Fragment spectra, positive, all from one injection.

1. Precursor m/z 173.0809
(79.0544 48) C6H7+ (C2H6O4 lost)
(81.0701 413) C6H9+ (C2H4O4 lost)
(83.0494 42) C5H7O+ (C3H6O3 lost)
(85.0286 39)
(85.0650 34)
(91.0545 26)
(93.0699 55) C7H9+ (CH4O4 lost)
(99.0033 46)
(109.0649 740) C7H9O+ (CH2O2 + H2O lost)
(111.0441 285) C6H7O2+ (C2H6O2 lost)
(119.0492 37)
(122.0193 242)
(127.0755 272) C7H11O2+ (CH2O2 lost)
(132.0038 57)
(137.0598 999) C8H9O2+ (2 H2O lost)
(150.0143 374)
(155.0704 170) C8H11O3+ (H2O lost)
(173.0809 100) C8H13O4+ (precursor)
Interpretation: Composition C8H13O4+; not identified further. Estimated probability 1.00. Retention time: 3.0 min.

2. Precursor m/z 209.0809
(79.0545 26)
(83.0495 28)
(84.9599 182)
(85.9632 22)
(91.0544 21)
(93.0700 52) C7H9+
(102.9705 45)
(105.0702 23)
(107.0492 485) C7H7O+
(107.0857 37)
(111.0442 84) C6H7O2+ (C5H6O2 lost)
(117.0700 35)
(120.9810 33)
(121.0649 434) C8H9O+ (C3H4O3 lost)
(121.1009 21)
(135.0805 299) C9H11O+ (C2H2O3 lost)
(139.0756 54) C8H11O2+ (C3H2O2 lost)
(143.9969 49)
(145.0005 33)
(145.0650 26)
(149.0599 315) C9H9O2+ (C2H4O2 lost)
(149.0960 21)
(163.0754 262) C10H11O2+ (CH2O2 lost)
(163.1117 28)
(164.1073 39)
(167.0704 999) C9H11O3+ (C2H2O lost)
(181.0856 111) C10H13O3+ (CO lost)
(191.0696 50) C11H11O3+ (H2O lost)
(191.1060 25)
(192.1022 25)
(209.0798 243) C11H13O4+ (precursor)
Interpretation: Composition C11H13O4+; not identified further. Estimated probability 1.00. Retention time: 3.3 min.

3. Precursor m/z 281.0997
(105.0701 47) C8H9+
(107.0856 45) C8H11+
(109.0650 35) C7H9O+
(119.0859 65) C9H11+
(121.1012 44) C9H13+
(124.0759 35)
(133.1010 47) C10H13+
(135.0807 36) C9H11O+
(145.1015 65) C11H13+
(147.0804 47) C10H11O+
(147.1170 149)
(149.0964 37) C10H13O+
(151.0758 34) C9H11O2+
(157.1012 42)
(161.0961 52) C11H13O+
(173.0963 36)
(175.0755 40) C11H11O2+
(175.1120 42)
(177.0911 44) C11H13O2+
(189.0906 76) C12H13O2+ (H5NaO4 lost)
(191.1071 41)
(193.0854 38) C11H13O3+ (CH5NaO3 lost)
(203.1076 46)
(217.0864 66)
(217.1231 73)
(218.1176 48)
(221.0807 42) C12H13O4+ (H5NaO2 lost)
(221.1175 38)
(235.0956 108)
(236.1285 55)
(245.0813 34)
(245.1179 38)
(263.0921 56)
(263.1363 85)
(264.1230 89)
(281.1003 999) C12H18NaO6+ (precursor)
Interpretation: Composition C12H18NaO6+; not identified further. This ion alone may not settle the call. Estimated probability 0.98. Retention time: 4.0 min.

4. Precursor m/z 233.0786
(91.0546 19) C7H7+
(93.0700 23) C7H9+
(95.0493 20) C6H7O+
(95.0855 32) C7H11+
(105.0700 39) C8H9+
(107.0855 36) C8H11+
(109.1012 20) C8H13+
(111.0442 19) C6H7O2+
(119.0856 103) C9H11+
(121.1010 19) C9H13+
(123.0802 58) C8H11O+
(131.0858 36) C10H11+
(133.0653 20) C9H9O+
(133.1013 24)
(137.0961 63) C9H13O+ (C2HNaO3 lost)
(143.0860 19)
(145.0647 21) C10H9O+ (CH5NaO3 lost)
(145.1013 32)
(147.0801 22) C10H11O+ (CH3NaO3 lost)
(151.0757 92) C9H11O2+ (C2H3NaO2 lost)
(157.1016 19)
(159.0803 34) C11H11O+ (H3NaO3 lost)
(159.1170 47)
(165.0907 40) C10H13O2+ (CHNaO2 lost)
(173.0961 53)
(173.1324 45)
(187.1112 79)
(187.1481 31)
(188.1059 20)
(189.1029 43)
(205.0988 32)
(205.1218 23)
(215.0701 18)
(215.1068 45)
(215.1423 23)
(233.0784 999) C11H14NaO4+ (precursor)
Interpretation: Likely formula C11H14O4 ([M+Na]+, ion C11H14NaO4+). Estimated probability 0.91. Retention time: 5.8 min.

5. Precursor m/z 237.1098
(81.0701 28) C6H9+
(85.0286 29) C4H5O2+
(91.0543 35) C7H7+
(93.0700 32) C7H9+
(95.0492 165) C6H7O+
(95.0855 32) C7H11+
(105.0336 56) C7H5O+
(105.0704 25) C8H9+
(107.0857 36) C8H11+
(109.0646 29) C7H9O+
(119.0855 40) C9H11+
(121.1012 44) C9H13+
(131.0858 42) C10H11+
(133.1012 52) C10H13+
(135.0803 55) C9H11O+
(135.1172 28) C10H15+
(143.0854 25) C11H11+ (H7NaO4 lost)
(145.1012 28) C11H13+ (H5NaO4 lost)
(147.0808 26) C10H11O+ (CH7NaO3 lost)
(149.0960 27) C10H13O+ (CH5NaO3 lost)
(159.1171 87)
(161.0962 43) C11H13O+ (H5NaO3 lost)
(163.0755 33) C10H11O2+ (CH7NaO2 lost)
(163.1116 23) C11H15O+ (H3NaO3 lost)
(173.0965 23)
(173.1325 67)
(175.0757 50)
(177.0912 45) C11H13O2+ (H5NaO2 lost)
(177.1277 111)
(183.1168 26)
(191.1071 78)
(191.1435 52)
(201.1275 63)
(219.1015 61)
(219.1376 108)
(237.1102 999) C11H18NaO4+ (precursor)
Interpretation: Likely formula C11H18O4 ([M+Na]+, ion C11H18NaO4+). This ion alone may not settle the call. Estimated probability 0.92. Retention time: 6.5 min.

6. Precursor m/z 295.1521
(81.0702 54) C6H9+
(90.9768 85)
(93.0700 58) C7H9+
(95.0492 35) C6H7O+
(95.0856 57) C7H11+
(97.0649 51) C6H9O+
(107.0858 73) C8H11+
(109.0650 33) C7H9O+
(109.1019 36) C8H13+
(119.0859 60) C9H11+
(121.1012 50) C9H13+
(123.0807 81) C8H11O+
(131.0853 40) C10H11+
(133.1014 77) C10H13+
(145.1015 58) C11H13+
(147.1171 83) C11H15+
(151.0756 47) C9H11O2+
(151.1113 37) C10H15O+
(153.0550 46) C8H9O3+
(159.1171 47) C12H15+
(161.0961 51) C11H13O+
(175.1122 75) C12H15O+
(189.1280 40) C13H17O+
(193.1223 44) C12H17O2+
(203.1073 53) C13H15O2+ (CH9NaO3 lost)
(219.0576 65)
(221.1173 180) C13H17O3+ (CH7NaO2 lost)
(221.9927 36)
(235.1703 64)
(249.1490 35)
(249.1858 43)
(259.1331 41)
(259.1694 51)
(277.1807 137)
(277.2129 34)
(295.1526 999) C14H24NaO5+ (precursor)
Interpretation: Composition C14H24NaO5+; not identified further. This ion alone may not settle the call. Estimated probability 0.94. Retention time: 8.0 min.

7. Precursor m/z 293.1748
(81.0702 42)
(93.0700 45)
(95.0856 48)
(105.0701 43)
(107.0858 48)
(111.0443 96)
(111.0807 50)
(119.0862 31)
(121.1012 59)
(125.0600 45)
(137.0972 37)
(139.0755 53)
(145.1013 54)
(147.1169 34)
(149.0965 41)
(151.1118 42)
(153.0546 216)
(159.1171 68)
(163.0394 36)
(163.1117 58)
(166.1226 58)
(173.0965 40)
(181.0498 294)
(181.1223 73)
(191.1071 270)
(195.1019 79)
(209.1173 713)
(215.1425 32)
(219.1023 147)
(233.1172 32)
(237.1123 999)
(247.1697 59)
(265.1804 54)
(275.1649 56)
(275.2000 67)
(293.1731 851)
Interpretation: Not annotated. Retention time: 9.3 min.

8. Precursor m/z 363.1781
(90.9767 22)
(249.1101 999) C12H18NaO4+
(363.1768 110) C18H28NaO6+ (precursor)
Interpretation: Composition C18H28NaO6+; not identified further. Estimated probability 0.95. Retention time: 9.5 min.

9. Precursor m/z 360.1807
(81.0701 84) C6H9+
(83.0860 75) C6H11+
(85.0653 34)
(87.0438 34)
(91.0541 43) C7H7+
(93.0698 44) C7H9+
(95.0854 127) C7H11+
(97.0651 97) C6H9O+
(97.1012 28)
(107.0851 40)
(109.1015 154) C8H13+
(113.0598 72) C6H9O2+
(113.0963 29)
(115.0755 999) C6H11O2+
(119.0857 51) C9H11+
(123.0805 27)
(123.1170 78) C9H15+
(125.0965 35)
(133.1013 40) C10H13+
(135.1160 31)
(141.0911 31)
(149.0598 76) C9H9O2+
(151.1116 40) C10H15O+
(159.1180 27)
(169.1224 30)
(173.1178 33)
(175.0962 28)
(187.1330 78) C10H19O3+
(201.1489 85) C11H21O3+
(217.1441 34)
(229.1438 114) C12H21O4+
(289.2169 27)
(307.2281 63)
(325.2380 121)
(352.0580 27)
(357.0020 28)
Interpretation: Composition C20H26NO5+; not identified further. Estimated probability 0.97. Retention time: 10.0 min.

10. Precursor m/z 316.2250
(81.0701 11) C6H9+
(83.0857 6)
(85.0651 10) C5H9O+
(88.0758 27) C4H10NO+
(93.0700 5)
(95.0857 20) C7H11+
(97.1012 7)
(102.0916 9) C5H12NO+
(105.0336 41) C7H5O+
(106.0368 24)
(106.0864 22) C4H12NO2+
(107.0854 8) C8H11+
(109.1012 8) C8H13+
(113.0596 9) C6H9O2+
(119.0853 8) C9H11+
(121.1008 10) C9H13+
(127.1118 7)
(133.1014 6)
(135.1175 6)
(147.1169 7)
(149.0599 181) C9H9O2+
(149.1326 7)
(150.0634 164)
(165.1281 6)
(173.1329 6)
(203.1796 11) C15H23+
(239.2009 6)
(249.1857 13) C16H25O2+ (C2H6NNa lost)
(263.2009 10) C17H27O2+ (CH4NNa lost)
(267.1956 79)
(281.2130 7)
(298.3109 30)
(316.2254 999) C18H31NNaO2+ (precursor)
Interpretation: Composition C18H31NNaO2+; not identified further. This ion alone may not settle the call. Estimated probability 0.93. Retention time: 10.0 min.

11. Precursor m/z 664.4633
(76.0915 33)
(87.0442 256) C4H7O2+
(89.0599 999) C4H9O2+
(93.0702 38)
(121.0649 175) C8H9O+
(131.0702 70) C6H11O3+
(133.0861 813) C6H13O3+
(135.0803 46) C9H11O+
(147.0808 171) C10H11O+
(149.0964 75) C10H13O+
(165.0912 126) C10H13O2+
(175.0970 78) C8H15O4+
(177.1124 171) C8H17O4+
(193.1235 38)
(209.1176 54) C12H17O3+
(233.1906 358) C16H25O+
(253.2137 40)
(259.2052 48) C18H27O+
(261.9572 39)
(277.2162 441) C18H29O2+
(292.0536 58)
(313.2357 73)
(321.2434 87) C20H33O3+
(335.1680 84)
(383.1429 72)
(406.3083 43)
(439.2043 84)
(440.2081 90)
(495.2663 47)
(496.2684 175)
(551.3295 51)
(552.3317 91)
(608.3951 44)
(647.4351 167)
(664.4620 112) C34H66NO11+ (precursor)
Interpretation: Likely formula C34H62O11 ([M+NH4]+, ion C34H66NO11+). Estimated probability 0.95. Retention time: 10.4 min.
Possible structures for C34H62O11 [M+NH4]+ (probability): Oxtoxynol-10, CC(C)(C)CC(C)(C)c1ccc(OCCOCCOCCOCCOCCOCCOCCOCCOCCOCCO)cc1 (0.48); CCCCCCCCc1ccc(OCCOCCOCCOCCOCCOCCOCCOCCOCCOCCO)cc1 (0.10); not listed (0.42)

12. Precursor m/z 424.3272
(83.0859 22)
(85.1014 245) C6H13+
(87.0443 190) C4H7O2+
(89.0599 598) C4H9O2+
(97.1013 38)
(99.1169 47) C7H15+
(103.0391 999) C4H7O3+
(103.0755 692) C5H11O2+
(107.0705 47) C4H11O3+
(121.0861 167) C5H13O3+
(131.0704 118) C6H11O3+
(133.0861 338) C6H13O3+
(147.0654 101) C6H11O4+
(147.1019 70) C7H15O3+
(151.0965 39)
(155.1794 23)
(163.0965 37)
(177.1127 37)
(191.1277 33)
(207.1230 180) C9H19O5+
(235.1180 88)
(239.1493 136) C10H23O6+
(243.2321 52) C15H31O2+
(253.1287 131) C10H21O7+
(287.2589 30)
(407.2966 74)
Interpretation: Likely formula C21H42O7 ([M+NH4]+, ion C21H46NO7+). Estimated probability 0.96. Retention time: 10.6 min.
Possible structures for C21H42O7 [M+NH4]+ (probability): CCCCCCCCCCCOCCOCCOCCOCCOCC(=O)O (0.50); not listed (0.50)

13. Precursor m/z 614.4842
(85.1014 95) C6H13+
(87.0447 37)
(89.0600 191) C4H9O2+
(97.1016 78) C7H13+
(101.0965 90) C6H13O+
(103.0393 60) C4H7O3+
(115.1120 637) C7H15O+
(117.0912 438) C6H13O2+
(133.0859 108) C6H13O3+
(173.1540 999) C10H21O2+
(175.1332 62) C9H19O3+
(231.1964 105) C13H27O3+
(388.2674 44)
(426.6711 40)
(427.8372 38)
(446.6884 41)
(469.8829 41)
(470.1828 48)
(545.6065 42)
Interpretation: Likely formula C31H64O10 ([M+NH4]+, ion C31H68NO10+). Estimated probability 0.96. Retention time: 10.8 min.
Possible structures for C31H64O10 [M+NH4]+ (probability): CCCCOCC(C)OCC(C)OCC(C)OCC(C)OCC(C)OCC(C)OCC(C)OCC(C)OCC(C)O (0.43); CCCCOC(C)COC(C)COC(C)COC(C)COC(C)COC(C)COC(C)COC(C)COC(C)CO (0.14); not listed (0.43)

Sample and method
Source given for the study: environmental samples
Instrument: Q Exactive
Material: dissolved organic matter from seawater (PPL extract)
Extract: solid phase extraction (PPL), methanol
Method: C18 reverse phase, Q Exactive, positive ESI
Project: Lab ETNP 2017 and 2018
Repository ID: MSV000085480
